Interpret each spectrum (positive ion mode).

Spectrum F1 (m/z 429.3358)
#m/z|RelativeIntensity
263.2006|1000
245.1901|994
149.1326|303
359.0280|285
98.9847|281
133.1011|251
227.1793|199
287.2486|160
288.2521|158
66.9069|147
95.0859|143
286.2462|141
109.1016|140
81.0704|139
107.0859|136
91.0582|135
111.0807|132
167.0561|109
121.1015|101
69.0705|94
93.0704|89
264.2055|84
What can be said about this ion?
Ion formula C28H45O3+; adduct and structure open. (p = 0.96). It comes off at 17.4 min.
Peak assignments: 69.0705 = C5H9+; 81.0704 = C6H9+; 93.0704 = C7H9+; 95.0859 = C7H11+; 107.0859 = C8H11+; 109.1016 = C8H13+; 111.0807 = C7H11O+; 121.1015 = C9H13+; 133.1011 = C10H13+; 149.1326 = C11H17+; 227.1793 = C17H23+; 245.1901 = C17H25O+; 263.2006 = C17H27O2+

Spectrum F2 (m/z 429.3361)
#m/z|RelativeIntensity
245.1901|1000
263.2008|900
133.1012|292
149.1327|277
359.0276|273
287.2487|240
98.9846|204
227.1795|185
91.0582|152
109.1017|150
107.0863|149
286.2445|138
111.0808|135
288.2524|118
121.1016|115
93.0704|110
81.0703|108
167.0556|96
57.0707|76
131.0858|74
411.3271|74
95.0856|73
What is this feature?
Ion formula C28H45O3+; adduct and structure open. (p = 0.96). It comes off at 17.5 min.
Peak assignments: 57.0707 = C4H9+; 81.0703 = C6H9+; 93.0704 = C7H9+; 95.0856 = C7H11+; 107.0863 = C8H11+; 109.1017 = C8H13+; 111.0808 = C7H11O+; 121.1016 = C9H13+; 131.0858 = C10H11+; 133.1012 = C10H13+; 149.1327 = C11H17+; 227.1795 = C17H23+; 245.1901 = C17H25O+; 263.2008 = C17H27O2+; 411.3271 = C28H43O2+

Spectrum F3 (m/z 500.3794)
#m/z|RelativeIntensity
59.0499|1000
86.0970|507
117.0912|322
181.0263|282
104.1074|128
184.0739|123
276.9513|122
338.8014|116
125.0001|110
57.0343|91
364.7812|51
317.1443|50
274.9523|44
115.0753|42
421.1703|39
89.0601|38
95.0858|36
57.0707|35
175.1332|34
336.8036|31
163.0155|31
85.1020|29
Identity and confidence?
Ion formula C24H54NO9+; adduct and structure open. (p = 0.90). It comes off at 17.2 min.
Peak assignments: 57.0343 = C3H5O+; 59.0499 = C3H7O+; 115.0753 = C6H11O2+; 117.0912 = C6H13O2+; 184.0739 = C9H12O4+•

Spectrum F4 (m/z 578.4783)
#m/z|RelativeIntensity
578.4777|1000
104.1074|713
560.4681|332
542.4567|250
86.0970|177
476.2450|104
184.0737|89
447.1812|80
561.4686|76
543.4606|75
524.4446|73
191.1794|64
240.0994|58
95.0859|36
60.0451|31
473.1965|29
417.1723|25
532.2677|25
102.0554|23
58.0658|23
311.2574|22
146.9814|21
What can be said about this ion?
Tentative composition C35H64NO5+. (p = 0.69). It comes off at 16.9 min.
Structure candidates for C35H63NO5 [M+H]+, most likely first: 35-Amino-30,31,32,33,34-bacteriohopanepentol, CC(C(O)C(O)C(O)C(O)C(O)CN)C1CCC2(C)C1CCC1(C)C2CCC2C3(C)CCCC(C)(C)C3CCC21C 0.07; CC1(C)CCCC2(C)C1CCC1(C)C2CCC2C3(C)CCC(C(CO)CC(O)C(O)C(O)C(O)CN)C3CCC21C 0.04; not listed 0.89
Peak assignments: 60.0451 = C2H6NO+; 86.0970 = C5H12N+; 95.0859 = C7H11+; 104.1074 = C5H14NO+; 184.0737 = C9H12O4+•; 191.1794 = C14H23+; 542.4567 = C35H60NO3+; 560.4681 = C35H62NO4+; 578.4777 = C35H64NO5+ (precursor)

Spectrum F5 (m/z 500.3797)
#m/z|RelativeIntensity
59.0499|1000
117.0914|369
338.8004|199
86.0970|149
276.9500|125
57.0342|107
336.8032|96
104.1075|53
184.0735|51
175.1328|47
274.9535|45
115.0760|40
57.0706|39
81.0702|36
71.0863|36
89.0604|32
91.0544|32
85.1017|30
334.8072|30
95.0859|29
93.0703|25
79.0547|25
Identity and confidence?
[M+NH4]+ of C24H50O9: PPG (8), CC(O)COC(C)COC(C)COC(C)COC(C)COC(C)COC(C)COC(C)CO, or an isomer much like it. Likely class: Organooxygen compounds. (p = 0.94). It comes off at 17.4 min.
Structure candidates for C24H50O9 [M+NH4]+, most likely first: PPG (8), CC(O)COC(C)COC(C)COC(C)COC(C)COC(C)COC(C)COC(C)CO 0.39; CC(O)COC(C)COC(C)COC(C)COCC(C)OCC(C)OCC(C)OCC(C)O 0.10; not listed 0.51
Peak assignments: 57.0342 = C3H5O+; 59.0499 = C3H7O+; 115.0760 = C6H11O2+; 117.0914 = C6H13O2+; 175.1328 = C9H19O3+

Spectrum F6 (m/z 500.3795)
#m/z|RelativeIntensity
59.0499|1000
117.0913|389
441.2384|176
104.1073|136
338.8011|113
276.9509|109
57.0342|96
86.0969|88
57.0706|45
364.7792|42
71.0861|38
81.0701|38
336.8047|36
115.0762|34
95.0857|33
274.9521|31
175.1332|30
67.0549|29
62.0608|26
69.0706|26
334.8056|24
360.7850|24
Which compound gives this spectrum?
[M+NH4]+ of C24H50O9: PPG (8), CC(O)COC(C)COC(C)COC(C)COC(C)COC(C)COC(C)COC(C)CO, or an isomer much like it. Likely class: Organooxygen compounds. (p = 0.94). It comes off at 17.5 min.
Structure candidates for C24H50O9 [M+NH4]+, most likely first: PPG (8), CC(O)COC(C)COC(C)COC(C)COC(C)COC(C)COC(C)COC(C)CO 0.39; CC(O)COC(C)COC(C)COC(C)COCC(C)OCC(C)OCC(C)OCC(C)O 0.10; not listed 0.51
Peak assignments: 57.0342 = C3H5O+; 57.0706 = C4H9+; 59.0499 = C3H7O+; 117.0913 = C6H13O2+

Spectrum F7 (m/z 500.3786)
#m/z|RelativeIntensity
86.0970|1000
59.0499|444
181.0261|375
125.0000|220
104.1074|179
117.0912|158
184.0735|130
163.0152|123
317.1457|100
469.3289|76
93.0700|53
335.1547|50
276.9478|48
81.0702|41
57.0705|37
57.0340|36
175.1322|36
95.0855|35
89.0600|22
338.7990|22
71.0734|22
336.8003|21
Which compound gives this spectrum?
Ion formula C24H54NO9+; adduct and structure open. (p = 0.90). It comes off at 16.8 min.
Peak assignments: 59.0499 = C3H7O+; 81.0702 = C6H9+; 93.0700 = C7H9+; 117.0912 = C6H13O2+; 184.0735 = C9H12O4+•

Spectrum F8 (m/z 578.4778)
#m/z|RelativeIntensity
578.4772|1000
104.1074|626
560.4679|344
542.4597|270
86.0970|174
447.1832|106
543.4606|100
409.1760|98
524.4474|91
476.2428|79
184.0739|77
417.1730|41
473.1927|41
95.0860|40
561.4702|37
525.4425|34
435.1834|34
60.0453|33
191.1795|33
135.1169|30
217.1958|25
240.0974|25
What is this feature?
Tentative composition C35H64NO5+. (p = 0.69). It comes off at 17.0 min.
Structure candidates for C35H63NO5 [M+H]+, most likely first: 35-Amino-30,31,32,33,34-bacteriohopanepentol, CC(C(O)C(O)C(O)C(O)C(O)CN)C1CCC2(C)C1CCC1(C)C2CCC2C3(C)CCCC(C)(C)C3CCC21C 0.07; CC1(C)CCCC2(C)C1CCC1(C)C2CCC2C3(C)CCC(C(CO)CC(O)C(O)C(O)C(O)CN)C3CCC21C 0.04; not listed 0.89
Peak assignments: 60.0453 = C2H6NO+; 86.0970 = C5H12N+; 95.0860 = C7H11+; 104.1074 = C5H14NO+; 135.1169 = C10H15+; 184.0739 = C9H12O4+•; 191.1795 = C14H23+; 217.1958 = C16H25+; 524.4474 = C35H58NO2+; 542.4597 = C35H60NO3+; 560.4679 = C35H62NO4+; 578.4772 = C35H64NO5+ (precursor)

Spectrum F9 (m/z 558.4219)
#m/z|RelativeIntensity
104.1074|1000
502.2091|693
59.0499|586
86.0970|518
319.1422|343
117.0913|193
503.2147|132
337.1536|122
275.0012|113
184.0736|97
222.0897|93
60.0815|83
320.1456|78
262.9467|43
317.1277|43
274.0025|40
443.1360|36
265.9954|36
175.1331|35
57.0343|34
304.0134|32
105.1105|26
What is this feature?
Ion formula C27H60NO10+; adduct and structure open. Likely class: Organooxygen compounds. (p = 0.97). It comes off at 16.6 min.
Peak assignments: 59.0499 = C3H7O+; 117.0913 = C6H13O2+

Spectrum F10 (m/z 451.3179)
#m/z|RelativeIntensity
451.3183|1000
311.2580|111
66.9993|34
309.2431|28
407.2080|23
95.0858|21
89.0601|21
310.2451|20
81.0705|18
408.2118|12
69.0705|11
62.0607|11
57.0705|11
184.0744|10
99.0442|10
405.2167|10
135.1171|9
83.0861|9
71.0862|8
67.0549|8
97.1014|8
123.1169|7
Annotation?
Ion formula C28H44NaO3+; adduct and structure open. This ion alone may not settle the call. (p = 0.94). It comes off at 17.2 min.
Peak assignments: 57.0705 = C4H9+; 67.0549 = C5H7+; 69.0705 = C5H9+; 71.0862 = C5H11+; 81.0705 = C6H9+; 83.0861 = C6H11+; 95.0858 = C7H11+; 97.1014 = C7H13+; 99.0442 = C5H7O2+; 123.1169 = C9H15+; 135.1171 = C10H15+; 309.2431 = C19H33O3+; 311.2580 = C19H35O3+; 451.3183 = C28H44NaO3+ (precursor)

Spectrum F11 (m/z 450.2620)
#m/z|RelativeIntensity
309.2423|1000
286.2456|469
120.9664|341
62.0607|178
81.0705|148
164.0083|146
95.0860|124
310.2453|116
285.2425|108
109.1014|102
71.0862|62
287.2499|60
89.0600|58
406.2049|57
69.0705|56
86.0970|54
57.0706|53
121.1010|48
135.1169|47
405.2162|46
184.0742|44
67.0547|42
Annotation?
LPE 16:2, C21H40NO7P, [M+H]+; lysophosphatidylethanolamine by its class-specific fragments. The chain is known only by its carbons and double bonds. It comes off at 16.6 min.
Peak assignments: 57.0706 = C4H9+; 62.0607 = C2H8NO+; 67.0547 = C5H7+; 69.0705 = C5H9+; 71.0862 = C5H11+; 81.0705 = C6H9+; 89.0600 = C4H9O2+; 95.0860 = C7H11+; 109.1014 = C8H13+; 121.1010 = C9H13+; 135.1169 = C10H15+; 285.2425 = C17H33O3+; 309.2423 = C19H33O3+

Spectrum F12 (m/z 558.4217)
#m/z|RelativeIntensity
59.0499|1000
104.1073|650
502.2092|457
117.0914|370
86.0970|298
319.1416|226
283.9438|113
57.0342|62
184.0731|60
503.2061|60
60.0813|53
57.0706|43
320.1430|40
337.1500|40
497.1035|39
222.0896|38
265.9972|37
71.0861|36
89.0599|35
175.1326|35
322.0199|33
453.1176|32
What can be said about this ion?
Ion formula C27H60NO10+; adduct and structure open. Likely class: Organooxygen compounds. (p = 0.97). It comes off at 17.1 min.
Peak assignments: 57.0342 = C3H5O+; 57.0706 = C4H9+; 59.0499 = C3H7O+; 117.0914 = C6H13O2+

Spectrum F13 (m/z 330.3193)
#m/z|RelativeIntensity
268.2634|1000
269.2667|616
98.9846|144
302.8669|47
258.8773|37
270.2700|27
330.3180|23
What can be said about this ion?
No confident match or formula. It comes off at 17.3 min.

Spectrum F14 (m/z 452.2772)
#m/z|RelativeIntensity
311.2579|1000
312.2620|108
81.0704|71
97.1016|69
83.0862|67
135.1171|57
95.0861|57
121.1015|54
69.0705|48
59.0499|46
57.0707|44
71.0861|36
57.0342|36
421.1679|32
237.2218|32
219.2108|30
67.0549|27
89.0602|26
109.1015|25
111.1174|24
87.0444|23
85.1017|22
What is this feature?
Level 3: LPE 16:1 | C21H42NO7P | [M+H]+. It comes off at 17.3 min.
Peak assignments: 57.0707 = C4H9+; 59.0499 = C3H7O+; 69.0705 = C5H9+; 81.0704 = C6H9+; 83.0862 = C6H11+; 95.0861 = C7H11+; 97.1016 = C7H13+; 121.1015 = C9H13+; 135.1171 = C10H15+; 311.2579 = C19H35O3+

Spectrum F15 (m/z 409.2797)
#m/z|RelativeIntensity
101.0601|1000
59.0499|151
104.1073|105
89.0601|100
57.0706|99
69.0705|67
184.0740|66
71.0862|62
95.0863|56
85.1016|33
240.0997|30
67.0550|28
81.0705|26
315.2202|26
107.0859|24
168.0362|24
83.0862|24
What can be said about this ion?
C20H41O8+; most likely C20H40O8 as [M+H]+. No structure assigned. Likely class: Carboxylic acids and derivatives. (p = 0.92). It comes off at 17.0 min.
Peak assignments: 57.0706 = C4H9+; 59.0499 = C3H7O+; 69.0705 = C5H9+; 71.0862 = C5H11+; 89.0601 = C4H9O2+; 95.0863 = C7H11+; 101.0601 = C5H9O2+

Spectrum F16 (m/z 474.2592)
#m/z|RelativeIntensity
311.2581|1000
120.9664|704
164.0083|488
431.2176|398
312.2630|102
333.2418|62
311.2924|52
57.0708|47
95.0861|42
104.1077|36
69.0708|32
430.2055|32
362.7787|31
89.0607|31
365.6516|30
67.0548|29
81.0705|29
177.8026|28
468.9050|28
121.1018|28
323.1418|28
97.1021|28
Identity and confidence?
C21H42NNaO7P+; most likely C21H42NO7P as [M+Na]+. No structure assigned. Likely class: Glycerophospholipids. (p = 0.98). It comes off at 17.3 min.
Peak assignments: 57.0708 = C4H9+; 95.0861 = C7H11+; 164.0083 = C2H8NNaO4P+; 311.2581 = C19H35O3+; 333.2418 = C19H34NaO3+; 431.2176 = C19H37NaO7P+

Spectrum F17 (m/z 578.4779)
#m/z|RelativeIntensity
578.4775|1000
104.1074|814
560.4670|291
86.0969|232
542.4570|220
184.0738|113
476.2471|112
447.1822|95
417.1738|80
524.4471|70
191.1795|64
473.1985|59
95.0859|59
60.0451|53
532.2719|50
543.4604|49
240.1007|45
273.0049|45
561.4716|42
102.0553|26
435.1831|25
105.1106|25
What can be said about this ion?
Tentative composition C35H64NO5+. (p = 0.69). It comes off at 16.8 min.
Structure candidates for C35H63NO5 [M+H]+, most likely first: 35-Amino-30,31,32,33,34-bacteriohopanepentol, CC(C(O)C(O)C(O)C(O)C(O)CN)C1CCC2(C)C1CCC1(C)C2CCC2C3(C)CCCC(C)(C)C3CCC21C 0.07; CC1(C)CCCC2(C)C1CCC1(C)C2CCC2C3(C)CCC(C(CO)CC(O)C(O)C(O)C(O)CN)C3CCC21C 0.04; not listed 0.89
Peak assignments: 60.0451 = C2H6NO+; 86.0969 = C5H12N+; 95.0859 = C7H11+; 104.1074 = C5H14NO+; 184.0738 = C9H12O4+•; 191.1795 = C14H23+; 524.4471 = C35H58NO2+; 542.4570 = C35H60NO3+; 560.4670 = C35H62NO4+; 578.4775 = C35H64NO5+ (precursor)

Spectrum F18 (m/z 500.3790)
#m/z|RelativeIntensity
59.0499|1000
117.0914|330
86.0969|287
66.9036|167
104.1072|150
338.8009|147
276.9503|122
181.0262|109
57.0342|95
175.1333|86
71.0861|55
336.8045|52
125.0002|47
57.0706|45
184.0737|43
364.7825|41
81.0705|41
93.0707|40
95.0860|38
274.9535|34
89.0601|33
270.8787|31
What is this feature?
Ion formula C24H54NO9+; adduct and structure open. (p = 0.98). It comes off at 17.3 min.
Peak assignments: 57.0342 = C3H5O+; 57.0706 = C4H9+; 59.0499 = C3H7O+; 71.0861 = C5H11+; 81.0705 = C6H9+; 93.0707 = C7H9+; 117.0914 = C6H13O2+; 175.1333 = C9H19O3+

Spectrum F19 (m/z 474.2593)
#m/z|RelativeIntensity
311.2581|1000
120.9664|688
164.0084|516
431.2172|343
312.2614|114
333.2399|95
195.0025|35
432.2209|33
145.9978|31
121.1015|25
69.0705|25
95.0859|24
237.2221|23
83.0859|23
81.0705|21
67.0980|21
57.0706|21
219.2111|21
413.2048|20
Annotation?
C21H42NNaO7P+; most likely C21H42NO7P as [M+Na]+. No structure assigned. Likely class: Glycerophospholipids. (p = 1.00). It comes off at 17.4 min.
Peak assignments: 164.0084 = C2H8NNaO4P+; 311.2581 = C19H35O3+; 333.2399 = C19H34NaO3+; 431.2172 = C19H37NaO7P+

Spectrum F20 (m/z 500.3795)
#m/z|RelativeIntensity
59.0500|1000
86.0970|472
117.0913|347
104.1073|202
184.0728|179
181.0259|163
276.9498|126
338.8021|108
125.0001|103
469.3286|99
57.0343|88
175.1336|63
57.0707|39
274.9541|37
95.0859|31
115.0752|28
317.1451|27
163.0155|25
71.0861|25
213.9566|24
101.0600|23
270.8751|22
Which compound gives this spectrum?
Ion formula C24H54NO9+; adduct and structure open. (p = 0.90). It comes off at 17.0 min.
Peak assignments: 57.0343 = C3H5O+; 59.0500 = C3H7O+; 117.0913 = C6H13O2+; 175.1336 = C9H19O3+; 184.0728 = C9H12O4+•

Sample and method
Sample origin: Bathymodiolus azoricus
Mass spectrometer: Q Exactive
Preparation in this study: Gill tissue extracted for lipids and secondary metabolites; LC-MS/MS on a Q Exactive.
Sample: material: gill tissue
Study: Bathymodiolus comp
